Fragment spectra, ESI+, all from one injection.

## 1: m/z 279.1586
very strong (> 50 %): 149.0229 [C8H5O3+ loss of C8H18O]
strong (20–50 %): 167.0328 [C8H7O4+ loss of C8H16], 233.1155 [C14H17O3+ loss of C2H6O], 279.1585 [C16H23O4+ (precursor)], 99.0719, 219.1017
medium (5–20 %): 71.0482 [C4H7O+], 84.9777, 216.0683, 147.0041, 66.9233, 148.1278, 275.7115, 112.1286
Annotation: Composition C16H23O4+; not identified further. Class: Benzene and substituted derivatives. Eluted at 0.0 min.
Structure candidates for C16H22O4 [M+H]+, most likely first: 0.11 Diisobutyl phthalate, CC(C)COC(=O)c1ccccc1C(=O)OCC(C)C; 0.07 2-Methyl butyl propyl phthalate, CCCOC(=O)c1ccccc1C(=O)OCC(C)CC; 0.06 Octyl hydrogen phthalate, CCCCCCCCOC(=O)c1ccccc1C(=O)O; 0.76 other

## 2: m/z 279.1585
very strong (> 50 %): 149.0226 [C8H5O3+ loss of C8H18O]
strong (20–50 %): 279.1604 [C16H23O4+ (precursor)], 219.1015 [C13H15O3+ loss of C3H8O], 167.0337 [C8H7O4+ loss of C8H16], 253.0410, 175.0746 [C11H11O2+ loss of C5H12O2]
medium (5–20 %): 103.8828, 173.0963 [C12H13O+ loss of C4H10O3], 133.1014 [C10H13+ loss of C6H10O4], 165.0582, 118.0291, 219.0611, 92.0003, 76.8791
Annotation: Composition C16H23O4+; not identified further. Class: Benzene and substituted derivatives. Eluted at 0.1 min.
Structure candidates for C16H22O4 [M+H]+, most likely first: 0.11 Diisobutyl phthalate, CC(C)COC(=O)c1ccccc1C(=O)OCC(C)C; 0.05 2-Methyl butyl propyl phthalate, CCCOC(=O)c1ccccc1C(=O)OCC(C)CC; 0.05 Octyl hydrogen phthalate, CCCCCCCCOC(=O)c1ccccc1C(=O)O; 0.79 other

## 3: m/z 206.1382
very strong (> 50 %): 206.1367 [C9H20NO4+ (precursor)]
medium (5–20 %): 174.1117 [C8H16NO3+ loss of CH4O], 132.1010 [C6H14NO2+ loss of C3H6O2]
weak (≤ 5 %): 188.1267 [C9H18NO3+ loss of H2O], 99.0434 [C5H7O2+ loss of C4H13NO2], 118.0854 [C5H12NO2+ loss of C4H8O2], 174.0915, 88.0753 [C4H10NO+ loss of C5H10O3], 156.1001, 112.0744 [C6H10NO+ loss of C3H10O3], 146.0799 [C6H12NO3+ loss of C3H8O], 113.0583 [C6H9O2+ loss of C3H11NO2], 160.0585, 126.0900 [C7H12NO+ loss of C2H8O3]
Annotation: Composition C9H20NO4+; not identified further. Eluted at 0.8 min.
Structure candidates for C9H19NO4 [M+H]+, most likely first: 0.16 4-(dimethylamino)-2-methoxy-6-methyloxane-3,5-diol, COC1OC(C)C(O)C(N(C)C)C1O; 0.84 other

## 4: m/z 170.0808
very strong (> 50 %): 170.0805 [C8H12NO3+ (precursor)]
strong (20–50 %): 128.0700 [C6H10NO2+ loss of C2H2O], 146.9609, 146.9931, 128.9502, 152.0702 [C8H10NO2+ loss of H2O]
medium (5–20 %): 110.0593 [C6H8NO+ loss of C2H4O2], 111.0435 [C6H7O2+ loss of C2H5NO], 138.0538 [C7H8NO2+ loss of CH4O], 124.0747 [C7H10NO+ loss of CH2O2], 142.0859 [C7H12NO2+ loss of CO]
weak (≤ 5 %): 147.0219, 59.0593, 84.0443 [C4H6NO+ loss of C4H6O2]
Annotation: Composition C8H12NO3+; not identified further. Eluted at 0.8 min.

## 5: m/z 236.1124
very strong (> 50 %): 236.1096 [C9H18NO6+ (precursor)], 218.1013 [C9H16NO5+ loss of H2O]
strong (20–50 %): 100.0753 [C5H10NO+ loss of C4H8O5], 200.0911 [C9H14NO4+ loss of 2 H2O], 204.1227
medium (5–20 %): 70.0903, 160.1627, 97.0067, 51.9831, 57.9352
Annotation: Composition C9H18NO6+; not identified further. Eluted at 0.8 min.

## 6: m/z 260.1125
very strong (> 50 %): 260.1103 [C11H18NO6+ (precursor)], 88.0753 [C4H10NO+ loss of C7H8O5], 242.1019 [C11H16NO5+ loss of H2O], 228.0859 [C10H14NO5+ loss of CH4O]
strong (20–50 %): 74.0596 [C3H8NO+ loss of C8H10O5], 210.0749 [C10H12NO4+ loss of CH6O2]
medium (5–20 %): 153.0173, 169.0480 [C8H9O4+ loss of C3H9NO2], 242.1372, 168.0647 [C8H10NO3+ loss of C3H8O3], 84.0442 [C4H6NO+ loss of C7H12O5], 224.0890, 232.0947, 192.0630
Annotation: The ion is best explained as C11H18NO6+. Eluted at 0.9 min.

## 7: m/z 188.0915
very strong (> 50 %): 188.0908 [C8H14NO4+ (precursor)]
strong (20–50 %): 146.0805 [C6H12NO3+ loss of C2H2O], 128.0701 [C6H10NO2+ loss of C2H4O2], 168.0561
medium (5–20 %): 160.0742, 170.0802 [C8H12NO3+ loss of H2O], 111.0434 [C6H7O2+ loss of C2H7NO2], 126.0544 [C6H8NO2+ loss of C2H6O2], 116.0698 [C5H10NO2+ loss of C3H4O2], 85.0280 [C4H5O2+ loss of C4H9NO2], 100.0749 [C5H10NO+ loss of C3H4O3], 84.0440 [C4H6NO+ loss of C4H8O3], 88.0388 [C3H6NO2+ loss of C5H8O2], 156.1008
Annotation: Composition C8H14NO4+; not identified further. Eluted at 1.0 min.

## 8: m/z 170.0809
very strong (> 50 %): 170.0811 [C8H12NO3+ (precursor)]
strong (20–50 %): 128.0701 [C6H10NO2+ loss of C2H2O], 146.9606, 128.9501
medium (5–20 %): 111.0434 [C6H7O2+ loss of C2H5NO], 110.0594 [C6H8NO+ loss of C2H4O2], 152.0697 [C8H10NO2+ loss of H2O], 83.0492 [C5H7O+ loss of C3H5NO2], 82.0648 [C5H8N+ loss of C3H4O3], 138.0547 [C7H8NO2+ loss of CH4O]
weak (≤ 5 %): 84.0441 [C4H6NO+ loss of C4H6O2], 125.0232 [C6H5O3+ loss of C2H7N], 157.1924, 166.9750
Annotation: Composition C8H12NO3+; not identified further. Eluted at 1.1 min.

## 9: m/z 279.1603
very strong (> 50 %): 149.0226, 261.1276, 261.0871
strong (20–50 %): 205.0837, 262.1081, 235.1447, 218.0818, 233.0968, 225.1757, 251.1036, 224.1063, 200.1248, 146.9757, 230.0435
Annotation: Unknown. Eluted at 1.2 min.

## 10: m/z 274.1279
very strong (> 50 %): 88.0751 [C4H10NO+ loss of C8H10O5], 242.1010 [C11H16NO5+ loss of CH4O]
medium (5–20 %): 153.0173, 197.0807 [C10H13O4+ loss of C2H7NO2], 256.1166 [C12H18NO5+ loss of H2O], 179.0690 [C10H11O3+ loss of C2H9NO3], 165.0546 [C9H9O3+ loss of C3H11NO3], 210.0751 [C10H12NO4+ loss of C2H8O2], 214.1068 [C10H16NO4+ loss of C2H4O2], 116.0706 [C5H10NO2+ loss of C7H10O4], 151.0742 [C9H11O2+ loss of C3H9NO4], 169.1434, 84.0441 [C4H6NO+ loss of C8H14O5], 224.0914 [C11H14NO4+ loss of CH6O2]
Annotation: Tentative composition C12H20NO6+. Eluted at 1.5 min.

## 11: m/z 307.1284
very strong (> 50 %): 307.1292 [C15H19N2O5+ (precursor)]
medium (5–20 %): 289.1175 [C15H17N2O4+ loss of H2O]
weak (≤ 5 %): 261.1220 [C14H17N2O3+ loss of CH2O2], 275.1029, 262.1068 [C14H16NO4+ loss of CH3NO], 279.1345, 289.1519, 290.1027, 247.1065 [C13H15N2O3+ loss of C2H4O2], 289.0827, 261.0837, 279.1013, 263.1370 [C14H19N2O3+ loss of CO2], 246.1123 [C14H16NO3+ loss of CH3NO2]
Annotation: Composition C15H19N2O5+; not identified further. Eluted at 1.7 min.

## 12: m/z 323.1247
very strong (> 50 %): 323.1235 [C15H19N2O6+ (precursor)]
strong (20–50 %): 305.1127 [C15H17N2O5+ loss of H2O]
medium (5–20 %): 277.1176 [C14H17N2O4+ loss of CH2O2], 291.0969 [C14H15N2O5+ loss of CH4O]
weak (≤ 5 %): 306.0955 [C15H16NO6+ loss of NH3], 263.1032, 278.1021 [C14H16NO5+ loss of CH3NO], 305.1472, 291.1317, 261.1222 [C14H17N2O3+ loss of CH2O3], 262.1066 [C14H16NO4+ loss of CH3NO2], 287.1003 [C15H15N2O4+ loss of 2 H2O], 288.0848 [C15H14NO5+ loss of H2O + NH3], 279.1336 [C14H19N2O4+ loss of CO2]
Annotation: Composition C15H19N2O6+; not identified further. Eluted at 1.7 min.

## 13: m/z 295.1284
very strong (> 50 %): 295.1286 [C14H19N2O5+ (precursor)]
medium (5–20 %): 277.1179 [C14H17N2O4+ loss of H2O], 249.1225 [C13H17N2O3+ loss of CH2O2]
weak (≤ 5 %): 263.1010 [C13H15N2O4+ loss of CH4O], 251.1385 [C13H19N2O3+ loss of CO2], 277.1542, 278.1009 [C14H16NO5+ loss of NH3], 250.1059 [C13H16NO4+ loss of CH3NO], 235.1068 [C12H15N2O3+ loss of C2H4O2], 277.0821, 233.1266 [C13H17N2O2+ loss of CH2O3], 249.0868 [C12H13N2O4+ loss of C2H6O], 138.0902 [C8H12NO+ loss of C6H7NO4], 263.1391
Annotation: Composition C14H19N2O5+; not identified further. Eluted at 2.0 min.

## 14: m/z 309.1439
very strong (> 50 %): 309.1450 [C15H21N2O5+ (precursor)]
medium (5–20 %): 291.1333 [C15H19N2O4+ loss of H2O], 291.0978
weak (≤ 5 %): 263.1027, 263.1380 [C14H19N2O3+ loss of CH2O2], 292.1168 [C15H18NO5+ loss of NH3], 277.1167 [C14H17N2O4+ loss of CH4O], 249.1247, 264.1201, 281.1145, 265.1545 [C14H21N2O3+ loss of CO2], 277.0823, 249.0862 [C12H13N2O4+ loss of C3H8O], 274.1059 [C15H16NO4+ loss of H2O + NH3]
Annotation: Composition C15H21N2O5+; not identified further. Eluted at 2.1 min.

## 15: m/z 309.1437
very strong (> 50 %): 309.1436 [C15H21N2O5+ (precursor)]
medium (5–20 %): 291.1326 [C15H19N2O4+ loss of H2O], 291.0969
weak (≤ 5 %): 292.1171 [C15H18NO5+ loss of NH3], 263.1032, 277.1167 [C14H17N2O4+ loss of CH4O], 263.1386 [C14H19N2O3+ loss of CH2O2], 249.1230 [C13H17N2O3+ loss of C2H4O2], 265.1523, 264.1216 [C14H18NO4+ loss of CH3NO], 248.1271 [C14H18NO3+ loss of CH3NO2], 235.1059 [C12H15N2O3+ loss of C3H6O2], 246.1113 [C14H16NO3+ loss of CH5NO2], 281.1137
Annotation: Composition C15H21N2O5+; not identified further. Eluted at 2.3 min.

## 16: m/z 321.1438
very strong (> 50 %): 321.1445 [C16H21N2O5+ (precursor)]
medium (5–20 %): 303.1329 [C16H19N2O4+ loss of H2O], 303.0961, 289.1171 [C15H17N2O4+ loss of CH4O]
weak (≤ 5 %): 275.1387 [C15H19N2O3+ loss of CH2O2], 275.1006 [C14H15N2O4+ loss of C2H6O], 293.1133, 261.1253, 277.1165 [C14H17N2O4+ loss of C2H4O], 304.1183, 277.1534 [C15H21N2O3+ loss of CO2], 293.1476 [C15H21N2O4+ loss of CO], 289.0807, 260.1268 [C15H18NO3+ loss of CH3NO2]
Annotation: Composition C16H21N2O5+; not identified further. Eluted at 2.4 min.

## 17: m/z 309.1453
very strong (> 50 %): 309.1431 [C15H21N2O5+ (precursor)]
medium (5–20 %): 291.1320 [C15H19N2O4+ loss of H2O], 263.1383 [C14H19N2O3+ loss of CH2O2], 291.0959, 277.1171 [C14H17N2O4+ loss of CH4O], 292.1160 [C15H18NO5+ loss of NH3]
weak (≤ 5 %): 263.1040, 265.1530 [C14H21N2O3+ loss of CO2], 249.1223 [C13H17N2O3+ loss of C2H4O2], 264.1221 [C14H18NO4+ loss of CH3NO], 246.1101, 277.0821, 249.0892, 247.1428 [C14H19N2O2+ loss of CH2O3]
Annotation: Composition C15H21N2O5+; not identified further. Eluted at 2.5 min.

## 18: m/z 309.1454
very strong (> 50 %): 309.1436 [C15H21N2O5+ (precursor)]
medium (5–20 %): 291.1325 [C15H19N2O4+ loss of H2O], 277.1170 [C14H17N2O4+ loss of CH4O], 291.0967
weak (≤ 5 %): 292.1165 [C15H18NO5+ loss of NH3], 263.1380 [C14H19N2O3+ loss of CH2O2], 265.1547, 264.1220 [C14H18NO4+ loss of CH3NO], 247.1432 [C14H19N2O2+ loss of CH2O3], 249.1241, 263.1014 [C13H15N2O4+ loss of C2H6O], 281.1149, 274.1057 [C15H16NO4+ loss of H2O + NH3], 192.1002 [C11H14NO2+ loss of C4H7NO3]
Annotation: Composition C15H21N2O5+; not identified further. Eluted at 2.7 min.

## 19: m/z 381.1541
very strong (> 50 %): 381.1515 [C19H25O8+ (precursor)]
strong (20–50 %): 303.1220 [C17H19O5+ loss of C2H6O3]
medium (5–20 %): 321.1352, 275.1258 [C16H19O4+ loss of C3H6O4], 261.1109 [C15H17O4+ loss of C4H8O4], 331.1176 [C18H19O6+ loss of CH6O2], 289.1048 [C16H17O5+ loss of C3H8O3], 285.1106 [C17H17O4+ loss of C2H8O4], 349.1430, 363.1380, 243.1011 [C15H15O3+ loss of C4H10O5], 317.1383 [C18H21O5+ loss of CH2O2 + H2O], 257.1160 [C16H17O3+ loss of C3H8O5], 307.1161 [C16H19O6+ loss of C3H6O2]
Annotation: C19H25O8+; most likely C19H24O8 as [M+H]+. No structure assigned. Eluted at 5.3 min.

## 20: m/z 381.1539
very strong (> 50 %): 381.1526 [C19H25O8+ (precursor)]
strong (20–50 %): 303.1211 [C17H19O5+ loss of C2H6O3], 321.1342
medium (5–20 %): 349.1289, 261.1100 [C15H17O4+ loss of C4H8O4], 275.1265 [C16H19O4+ loss of C3H6O4], 331.1178, 289.1062 [C16H17O5+ loss of C3H8O3], 243.1003 [C15H15O3+ loss of C4H10O5], 257.1162 [C16H17O3+ loss of C3H8O5], 285.1111 [C17H17O4+ loss of C2H8O4], 317.1381 [C18H21O5+ loss of CH2O2 + H2O], 271.0967, 335.1504
Annotation: C19H25O8+; most likely C19H24O8 as [M+H]+. No structure assigned. Eluted at 5.5 min.

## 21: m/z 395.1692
very strong (> 50 %): 395.1689 [C20H27O8+ (precursor)]
strong (20–50 %): 317.1375 [C18H21O5+ loss of C2H6O3], 345.1323 [C19H21O6+ loss of CH6O2], 289.1439, 335.1480 [C18H23O6+ loss of C2H4O2], 363.1404, 257.1154 [C16H17O3+ loss of C4H10O5], 303.1221 [C17H19O5+ loss of C3H8O3], 363.1025, 377.1595, 299.1267 [C18H19O4+ loss of C2H8O4], 331.1537 [C19H23O5+ loss of CH2O2 + H2O], 271.1317 [C17H19O3+ loss of C3H8O5], 275.1269 [C16H19O4+ loss of C4H8O4]
Annotation: C20H27O8+; most likely C20H26O8 as [M+H]+. No structure assigned. Eluted at 5.7 min.

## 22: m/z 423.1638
very strong (> 50 %): 423.1644 [C21H27O9+ (precursor)]
medium (5–20 %): 345.1318 [C19H21O6+ loss of C2H6O3], 363.1432 [C19H23O7+ loss of C2H4O2], 303.1219 [C17H19O5+ loss of C4H8O4], 331.1165 [C18H19O6+ loss of C3H8O3], 285.1105 [C17H17O4+ loss of C4H10O5], 317.1378 [C18H21O5+ loss of C3H6O4], 391.1379 [C20H23O8+ loss of CH4O], 299.1266 [C18H19O4+ loss of C3H8O5], 313.1058 [C18H17O5+ loss of C3H10O4], 405.1514 [C21H25O8+ loss of H2O], 327.1215 [C19H19O5+ loss of C2H8O4], 349.1258 [C18H21O7+ loss of C3H6O2], 345.1693 [C20H25O5+ loss of CH2O4]
Annotation: C21H27O9+; most likely C21H26O9 as [M+H]+. No structure assigned. Eluted at 5.9 min.

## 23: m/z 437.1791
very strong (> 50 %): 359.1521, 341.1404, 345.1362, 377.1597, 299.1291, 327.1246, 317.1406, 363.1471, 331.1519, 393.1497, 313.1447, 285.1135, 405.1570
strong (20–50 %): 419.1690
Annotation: Unknown. Eluted at 6.0 min.

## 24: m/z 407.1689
very strong (> 50 %): 407.1699 [C21H27O8+ (precursor)]
medium (5–20 %): 329.1375 [C19H21O5+ loss of C2H6O3], 347.1484 [C19H23O6+ loss of C2H4O2], 315.1219 [C18H19O5+ loss of C3H8O3], 375.1418 [C20H23O7+ loss of CH4O], 287.1264 [C17H19O4+ loss of C4H8O4], 269.1161 [C17H17O3+ loss of C4H10O5], 389.1564 [C21H25O7+ loss of H2O], 301.1423 [C18H21O4+ loss of C3H6O4], 311.1266 [C19H19O4+ loss of C2H8O4], 357.1326 [C20H21O6+ loss of CH6O2], 283.1316 [C18H19O3+ loss of C3H8O5], 297.1106 [C18H17O4+ loss of C3H10O4], 273.1116 [C16H17O4+ loss of C5H10O4]
Annotation: C21H27O8+; most likely C21H26O8 as [M+H]+. No structure assigned. Eluted at 6.3 min.

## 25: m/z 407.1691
very strong (> 50 %): 407.1693 [C21H27O8+ (precursor)]
medium (5–20 %): 329.1372 [C19H21O5+ loss of C2H6O3], 375.1424 [C20H23O7+ loss of CH4O], 347.1478 [C19H23O6+ loss of C2H4O2], 315.1207 [C18H19O5+ loss of C3H8O3], 301.1418 [C18H21O4+ loss of C3H6O4], 287.1259 [C17H19O4+ loss of C4H8O4], 269.1164 [C17H17O3+ loss of C4H10O5], 283.1315 [C18H19O3+ loss of C3H8O5], 389.1580 [C21H25O7+ loss of H2O], 361.1633 [C20H25O6+ loss of CH2O2], 297.1106 [C18H17O4+ loss of C3H10O4], 315.1577 [C19H23O4+ loss of C2H4O4], 357.1313 [C20H21O6+ loss of CH6O2]
Annotation: C21H27O8+; most likely C21H26O8 as [M+H]+. No structure assigned. Eluted at 6.5 min.

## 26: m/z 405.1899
very strong (> 50 %): 405.1908 [C22H29O7+ (precursor)]
medium (5–20 %): 345.1688 [C20H25O5+ loss of C2H4O2], 373.1635 [C21H25O6+ loss of CH4O], 327.1586 [C20H23O4+ loss of C2H6O3], 313.1418 [C19H21O4+ loss of C3H8O3], 233.0777, 285.1473 [C18H21O3+ loss of C4H8O4], 331.1536 [C19H23O5+ loss of C3H6O2], 299.1629 [C19H23O3+ loss of C3H6O4], 387.1780 [C22H27O6+ loss of H2O], 267.1371 [C18H19O2+ loss of C4H10O5], 271.1313 [C17H19O3+ loss of C5H10O4], 369.1675 [C22H25O5+ loss of 2 H2O]
weak (≤ 5 %): 355.1548
Annotation: Composition C22H29O7+; not identified further. Eluted at 8.1 min.

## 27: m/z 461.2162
very strong (> 50 %): 383.1849 [C23H27O5+ loss of C2H6O3], 351.1573 [C22H23O4+ loss of C3H10O4], 429.1932, 323.1638 [C21H23O3+ loss of C4H10O5], 369.1707, 341.1750, 417.2263 [C24H33O6+ loss of CO2], 443.2104, 401.1978, 383.2232, 355.1535 [C21H23O5+ loss of C4H10O3], 365.1752, 313.1441, 425.1953 [C25H29O6+ loss of 2 H2O]
Annotation: Composition C25H33O8+; not identified further. Eluted at 8.2 min.
Structure candidates for C25H32O8 [M+H]+, most likely first: 0.08 CCCOC(=O)C1CC(OC(C)=O)C(=O)C2C1(C)CCC1C(=O)OC(c3ccoc3)CC12C; 0.05 COC(=O)C1CC(OC(C)=O)C(=O)C2C1(C)CCC1C(=O)OC(c3cc(C)oc3C)CC12C; 0.87 other

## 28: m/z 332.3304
very strong (> 50 %): 332.3301 [C23H42N+ (precursor)], 119.0850 [C9H11+]
strong (20–50 %): 212.2365 [C14H30N+ loss of C9H12]
weak (≤ 5 %): 214.2520 [C14H32N+ loss of C9H10], 283.1313, 223.1113
Annotation: Composition C23H42N+; not identified further. Class: Benzene and substituted derivatives. Eluted at 9.2 min.

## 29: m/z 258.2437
very strong (> 50 %): 230.2471 [C14H32NO+ loss of CO], 258.2419 [C15H32NO2+ (precursor)]
strong (20–50 %): 240.2314 [C15H30NO+ loss of H2O]
medium (5–20 %): 214.0410
weak (≤ 5 %): 212.2366 [C14H30N+ loss of CH2O2], 238.0411, 242.0356, 228.0561
Annotation: C15H32NO2+; most likely C15H31NO2 as [M+H]+. No structure assigned. Eluted at 9.5 min.

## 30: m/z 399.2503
very strong (> 50 %): 199.0725 [C6H16O5P+]
strong (20–50 %): 101.0956 [C6H13O+], 143.0100 [C2H8O5P+]
medium (5–20 %): 83.0851 [C6H11+], 299.1610 [C12H28O6P+ loss of C6H12O], 57.0701 [C4H9+], 98.9836 [H4O4P+], 124.9993 [C2H6O4P+]
weak (≤ 5 %): 142.1221, 399.2531 [C18H40O7P+ (precursor)], 55.0545, 339.1972, 243.0993, 367.1915
Annotation: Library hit: Tri(butoxyethyl)phosphate; C18H39O7P; [M+H]+; CCCCOCCOP(=O)(OCCOCCCC)OCCOCCCC. (Organic phosphoric acids and derivatives). Eluted at 9.6 min.

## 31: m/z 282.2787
very strong (> 50 %): 282.2783 [C18H36NO+ (precursor)]
strong (20–50 %): 247.2413 [C18H31+ loss of H2O + NH3], 265.2518 [C18H33O+ loss of NH3], 97.1007 [C7H13+ loss of C11H23NO]
medium (5–20 %): 83.0851 [C6H11+ loss of C12H25NO], 135.1164 [C10H15+ loss of C8H21NO], 111.1163 [C8H15+ loss of C10H21NO], 114.0909 [C6H12NO+ loss of C12H24], 149.1320 [C11H17+ loss of C7H19NO], 95.0850 [C7H11+ loss of C11H25NO], 128.1065 [C7H14NO+ loss of C11H22], 109.1007 [C8H13+ loss of C10H23NO], 100.0752 [C5H10NO+ loss of C13H26], 163.1476
Annotation: Composition C18H36NO+; not identified further. Class: Fatty Acyls. Eluted at 10.7 min.

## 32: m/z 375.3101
very strong (> 50 %): 87.0435 [C4H7O2+]
medium (5–20 %): 71.0851 [C5H11+], 85.1006 [C6H13+]
weak (≤ 5 %): 343.2642, 57.0702
Annotation: C21H43O5+; most likely C21H42O5 as [M+H]+. No structure assigned. Eluted at 10.8 min.
Structure candidates for C21H42O5 [M+H]+, most likely first: 0.28 2-[2-(2-tridecoxyethoxy)ethoxy]ethyl acetate, CCCCCCCCCCCCCOCCOCCOCCOC(C)=O; 0.03 nonyl 4-[2-(2-butoxyethoxy)ethoxy]butanoate, CCCCCCCCCOC(=O)CCCOCCOCCOCCCC; 0.69 other

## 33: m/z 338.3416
very strong (> 50 %): 338.3406 [C22H44NO+ (precursor)], 303.3038 [C22H39+ loss of H2O + NH3]
strong (20–50 %): 321.3142 [C22H41O+ loss of NH3], 97.1007 [C7H13+], 83.0850 [C6H11+], 111.1163 [C8H15+], 135.1164 [C10H15+]
medium (5–20 %): 149.1320 [C11H17+ loss of C11H27NO], 95.0850 [C7H11+], 114.0908 [C6H12NO+], 109.1007 [C8H13+], 128.1065 [C7H14NO+], 121.1007 [C9H13+], 163.1476 [C12H19+ loss of C10H25NO]
Annotation: Composition C22H44NO+; not identified further. Class: Fatty Acyls. Eluted at 11.1 min.

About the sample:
Source given for the study: environmental samples
Acquired on: Q Exactive
Sample metadata: setting: Eastern Tropical North Pacific, deep water (>500 m); material: deep seawater dissolved organic matter
Dataset: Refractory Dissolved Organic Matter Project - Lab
